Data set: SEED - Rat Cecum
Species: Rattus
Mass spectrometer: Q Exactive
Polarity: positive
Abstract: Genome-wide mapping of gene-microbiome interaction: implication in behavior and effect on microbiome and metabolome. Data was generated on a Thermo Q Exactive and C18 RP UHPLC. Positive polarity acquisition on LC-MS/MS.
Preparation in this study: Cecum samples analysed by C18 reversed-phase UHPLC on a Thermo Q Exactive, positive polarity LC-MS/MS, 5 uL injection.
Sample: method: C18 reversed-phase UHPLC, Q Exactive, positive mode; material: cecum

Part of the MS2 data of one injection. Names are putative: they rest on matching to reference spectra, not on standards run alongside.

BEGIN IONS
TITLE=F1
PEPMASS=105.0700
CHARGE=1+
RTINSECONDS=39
105.0699 100 C8H9+ precursor
103.0543 19
95.0492 3
81.0335 1
80.0577 1
79.0544 24 C6H7+ (loss of C2H2)
77.0388 1
60.0813 2
53.0391 3 C4H5+ (loss of C4H4)
51.0234 1
END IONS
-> Composition C8H9+; not identified further. May be an in-source fragment. (p = 1.00)

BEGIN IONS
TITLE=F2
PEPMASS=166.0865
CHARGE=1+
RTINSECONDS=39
166.0867 8 C9H12NO2+ precursor
148.1128 4
143.9972 2
142.9670 26
140.0350 4
131.0497 4
121.0848 6
120.0808 100 C8H10N+ (loss of CH2O2)
103.0547 4 C8H7+ (loss of CH5NO2)
102.9702 9
84.9598 57
END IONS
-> C9H12NO2+; most likely C9H11NO2 as [M+H]+. No structure assigned. (p = 0.96).
Chance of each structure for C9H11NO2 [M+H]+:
  Phenylalanine, NC(Cc1ccccc1)C(=O)O, p=0.41
  not listed, p=0.59

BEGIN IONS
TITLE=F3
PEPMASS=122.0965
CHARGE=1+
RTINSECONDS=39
122.0964 100 C8H12N+ precursor
107.0729 6
106.0733 2
105.0699 56 C8H9+ (loss of NH3)
104.0573 5
100.0244 2
97.0077 9
95.0491 9
94.0652 1
93.0698 1
80.9451 2
79.0544 2
78.9973 1
72.9373 1
67.0546 1
62.9293 1
END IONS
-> Composition C8H12N+; not identified further. Likely class: Benzene and substituted derivatives. May be an in-source fragment. (p = 1.00)

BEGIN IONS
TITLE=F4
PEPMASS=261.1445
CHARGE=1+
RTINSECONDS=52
244.1181 9 C11H18NO5+ (loss of NH3)
198.1120 10 C10H16NO3+ (loss of CH5NO2)
132.1020 51 C6H14NO2+ (loss of C5H7NO3)
86.0965 100 C5H12N+ (loss of C6H9NO5)
84.0446 34 C4H6NO+ (loss of C7H15NO4)
56.9183 5
53.9225 5
END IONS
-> C11H20N2O5, seen as [M+H]+. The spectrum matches gamma-Glutamylleucine, CC(C)CC(N=C(O)CCC(N)C(=O)O)C(=O)O (MSI level 2). A positional isomer or stereoisomer could give the same spectrum.

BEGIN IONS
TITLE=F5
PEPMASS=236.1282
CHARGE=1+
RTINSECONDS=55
236.1276 93 C13H18NO3+ precursor
218.1172 9 C13H16NO2+ (loss of H2O)
218.0931 13 C13H14O3+•
209.2053 2
176.1067 3
146.0963 4
137.1075 3
134.0966 12 C9H12N+ (loss of C4H6O3)
106.0735 4
105.0699 100 C8H9+ (loss of C5H9NO3)
END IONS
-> Composition C13H18NO3+; not identified further. (p = 1.00)

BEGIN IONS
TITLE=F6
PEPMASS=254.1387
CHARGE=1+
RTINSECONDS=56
254.1383 21 C13H20NO4+ precursor
237.1292 6
236.1281 100 C13H18NO3+ (loss of H2O)
224.0066 4
179.9234 5
154.0499 60 C7H8NO3+ (loss of C6H12O)
146.0966 4 C10H12N+ (loss of C3H8O4)
140.0341 61 C6H6NO3+ (loss of C7H14O)
134.0962 9 C9H12N+ (loss of C4H8O4)
112.0392 5 C5H6NO2+ (loss of C8H14O2)
107.9256 3
105.0700 79 C8H9+ (loss of C5H11NO4)
101.0596 19 C5H9O2+ (loss of C8H11NO2)
83.0493 4
END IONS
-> Best ion formula, uncertain: C13H20NO4+. (p = 0.83)

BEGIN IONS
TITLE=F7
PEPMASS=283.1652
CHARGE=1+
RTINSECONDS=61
283.1650 100 C14H23N2O4+ precursor
271.9234 3
266.1388 5 C14H20NO4+ (loss of NH3)
199.9558 3
196.2111 3
183.1128 23 C9H15N2O2+ (loss of C5H8O2)
111.9124 3
102.0462 3 C8H6+•
101.0599 4 C5H9O2+ (loss of C9H14N2O2)
89.0945 3
83.0604 19 C4H7N2+
55.0546 4 C4H7+
END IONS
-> Best ion formula, uncertain: C14H23N2O4+. (p = 0.62).
Chance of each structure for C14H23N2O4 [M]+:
  Cc1n(CCCCC(=O)O)cc[n+]1CCCCC(=O)O (in silico), p=0.16
  not listed, p=0.84

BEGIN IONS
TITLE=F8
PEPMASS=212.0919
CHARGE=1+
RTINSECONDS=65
212.0921 7 C10H14NO4+ precursor
193.1346 27
184.0979 25
174.7834 8
166.0864 100 C9H12NO2+ (loss of CH2O2)
153.1035 7
151.1240 9
70.0656 10 C4H8N+ (loss of C6H6O4)
END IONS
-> Composition C10H14NO4+; not identified further. (p = 0.93)

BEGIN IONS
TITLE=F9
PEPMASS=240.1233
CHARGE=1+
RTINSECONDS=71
240.1231 100 C12H18NO4+ precursor
215.9134 4
140.0706 56 C7H10NO2+ (loss of C5H8O2)
101.0601 21 C5H9O2+ (loss of C7H9NO2)
83.0493 6 C5H7O+ (loss of C7H11NO3)
55.0549 16 C4H7+ (loss of C8H11NO4)
END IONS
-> Composition C12H18NO4+; not identified further. (p = 0.99).
Chance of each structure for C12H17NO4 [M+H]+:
  CCc1c(O)c(=O)ccn1CCCCC(=O)O (in silico), p=0.17
  not listed, p=0.83

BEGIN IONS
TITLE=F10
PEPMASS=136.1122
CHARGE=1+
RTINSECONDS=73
136.1120 100 C9H14N+ precursor
121.0888 8 C8H11N+•
119.0496 6
117.9597 2
107.0484 2
99.8699 2
91.0542 11 C7H7+ (loss of C2H7N)
76.9333 2
65.0870 1
55.9349 2
END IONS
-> Composition C9H14N+; not identified further. (p = 1.00)

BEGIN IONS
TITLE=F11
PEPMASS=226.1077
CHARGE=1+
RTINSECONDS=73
226.1075 100 C11H16NO4+ precursor
180.1022 4 C10H14NO2+ (loss of CH2O2)
161.1071 6
159.0177 2
157.0606 14
146.0112 3
134.0967 15 C9H12N+ (loss of C2H4O4)
126.0550 66 C6H8NO2+ (loss of C5H8O2)
101.0596 35 C5H9O2+ (loss of C6H7NO2)
94.8819 2
87.0513 2
86.0968 4 C5H12N+ (loss of C6H4O4)
83.0493 10 C5H7O+ (loss of C6H9NO3)
59.0497 3
55.0547 18 C4H7+ (loss of C7H9NO4)
END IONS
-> Best ion formula, uncertain: C11H16NO4+. (p = 0.63).
Chance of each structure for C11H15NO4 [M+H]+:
  5-(3-hydroxy-2-methyl-4-oxo-1-pyridinyl)pentanoic acid, Cc1c(O)c(=O)ccn1CCCCC(=O)O, p=0.35
  not listed, p=0.65

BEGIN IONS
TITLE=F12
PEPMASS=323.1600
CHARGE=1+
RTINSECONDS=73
323.1622 4 C16H23N2O5+ precursor
305.1502 20 C16H21N2O4+ (loss of H2O)
288.1240 5 C16H18NO4+ (loss of H2O + NH3)
276.1239 13 C15H18NO4+ (loss of CH5NO)
185.1078 7 C12H13N2+ (loss of C4H10O5)
174.0761 5 C7H12NO4+ (loss of C9H11NO)
172.0745 3
166.0866 4
156.0812 3
145.0851 4
144.0809 100 C10H10N+ (loss of C6H13NO5)
133.1408 3
END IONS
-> C16H23N2O5+; most likely C16H22N2O5 as [M+H]+. No structure assigned. (p = 0.98).
Chance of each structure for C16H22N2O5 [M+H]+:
  OCC1OC(O)C(NCCc2c[nH]c3ccccc23)C(O)C1O (in silico), p=0.07
  NCCc1cn(C2OC(CO)C(O)C(O)C2O)c2ccccc12, p=0.06
  OCC1OC(NCCc2c[nH]c3ccccc23)C(O)C(O)C1O (in silico), p=0.03
  not listed, p=0.84

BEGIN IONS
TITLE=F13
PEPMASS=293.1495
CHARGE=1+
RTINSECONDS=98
293.1468 12 C15H21N2O4+ precursor
275.1387 13 C15H19N2O3+ (loss of H2O)
258.1117 12 C15H16NO3+ (loss of H2O + NH3)
246.1122 9 C14H16NO3+ (loss of CH5NO)
185.1073 25 C12H13N2+ (loss of C3H8O4)
156.0808 2
145.0841 8
144.0809 100 C10H10N+ (loss of C5H11NO4)
END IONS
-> C15H21N2O4+; most likely C15H20N2O4 as [M+H]+. No structure assigned. (p = 0.81).
Chance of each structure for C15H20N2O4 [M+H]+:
  2-[2-(1H-indol-3-yl)ethylamino]oxane-3,4,5-triol, OC1COC(NCCc2c[nH]c3ccccc23)C(O)C1O, p=0.08
  OCC(O)C(O)C(O)C1NCCc2c1[nH]c1ccccc21 (in silico), p=0.08
  not listed, p=0.84

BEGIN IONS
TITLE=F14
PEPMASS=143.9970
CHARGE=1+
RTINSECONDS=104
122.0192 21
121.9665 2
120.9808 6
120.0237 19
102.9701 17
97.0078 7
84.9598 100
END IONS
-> Unknown.

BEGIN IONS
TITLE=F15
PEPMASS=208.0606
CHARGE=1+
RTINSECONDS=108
208.0600 10 C10H10NO4+ precursor
163.0582 3
162.0550 100 C9H8NO2+ (loss of CH2O2)
149.0598 10 C9H9O2+ (loss of CHNO2)
143.9967 2
84.9598 14
END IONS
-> C10H10NO4+; most likely C10H9NO4 as [M+H]+. No structure assigned. (p = 0.92)

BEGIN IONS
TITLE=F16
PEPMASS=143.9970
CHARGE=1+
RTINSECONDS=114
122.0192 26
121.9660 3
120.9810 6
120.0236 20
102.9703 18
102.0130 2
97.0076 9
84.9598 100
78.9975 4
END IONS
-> Unknown.

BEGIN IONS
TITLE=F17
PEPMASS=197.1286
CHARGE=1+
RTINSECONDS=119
197.1285 100 C10H17N2O2+ precursor
193.0126 4
179.1183 55 C10H15N2O+ (loss of H2O)
149.1076 8 C9H13N2+ (loss of CH4O2)
137.1072 46 C8H13N2+ (loss of C2H4O2)
134.0957 6 C9H12N+ (loss of CH5NO2)
87.8873 4
74.8801 4
END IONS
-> Composition C10H17N2O2+; not identified further. (p = 1.00)

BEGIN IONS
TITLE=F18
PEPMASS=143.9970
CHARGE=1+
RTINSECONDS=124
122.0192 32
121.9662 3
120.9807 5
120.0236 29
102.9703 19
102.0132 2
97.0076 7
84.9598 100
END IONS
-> Unknown.

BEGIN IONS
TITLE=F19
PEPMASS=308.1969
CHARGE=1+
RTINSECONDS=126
308.1958 13 C16H26N3O3+ precursor
290.1854 4
263.1393 25 C14H19N2O3+ (loss of C2H7N)
180.9190 4
176.0709 40 C10H10NO2+ (loss of C6H16N2O)
171.1495 6 C9H19N2O+ (loss of C7H7NO2)
135.0931 3
90.9750 3
88.0759 3
84.0809 100 C5H10N+
END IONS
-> Composition C16H26N3O3+; not identified further. (p = 0.98)

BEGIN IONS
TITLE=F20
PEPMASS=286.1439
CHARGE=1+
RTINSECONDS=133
286.1430 100 C17H20NO3+ precursor
269.8522 5
186.0911 49 C12H12NO+ (loss of C5H8O2)
152.9187 5
101.0597 26 C5H9O2+ (loss of C12H11NO)
73.1062 4
55.0547 6 C4H7+
END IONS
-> Composition C17H20NO3+; not identified further. (p = 1.00)

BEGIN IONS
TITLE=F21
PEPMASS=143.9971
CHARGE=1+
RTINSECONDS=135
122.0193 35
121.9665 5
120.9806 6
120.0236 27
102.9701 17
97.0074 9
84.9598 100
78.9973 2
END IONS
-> No confident match or formula.

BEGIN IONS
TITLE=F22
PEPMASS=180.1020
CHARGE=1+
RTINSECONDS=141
180.1018 86 C10H14NO2+ precursor
150.0916 11 C9H12NO+ (loss of CH2O)
140.0680 3
134.0124 5
120.0808 14 C8H10N+ (loss of C2H4O2)
116.9721 13
116.0015 15
102.0632 2
101.0597 57 C5H9O2+ (loss of C5H5N)
97.9913 11
94.0653 10 C6H8N+ (loss of C4H6O2)
83.0494 21 C5H7O+ (loss of C5H7NO)
80.0496 100 C5H6N+ (loss of C5H8O2)
59.0496 4
56.9653 38
55.0548 28 C4H7+ (loss of C6H7NO2)
END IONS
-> Composition C10H14NO2+; not identified further. (p = 1.00).
Chance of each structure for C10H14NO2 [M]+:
  carboxybutylpyridinium, O=C(O)CCCC[n+]1ccccc1, p=0.29
  not listed, p=0.71
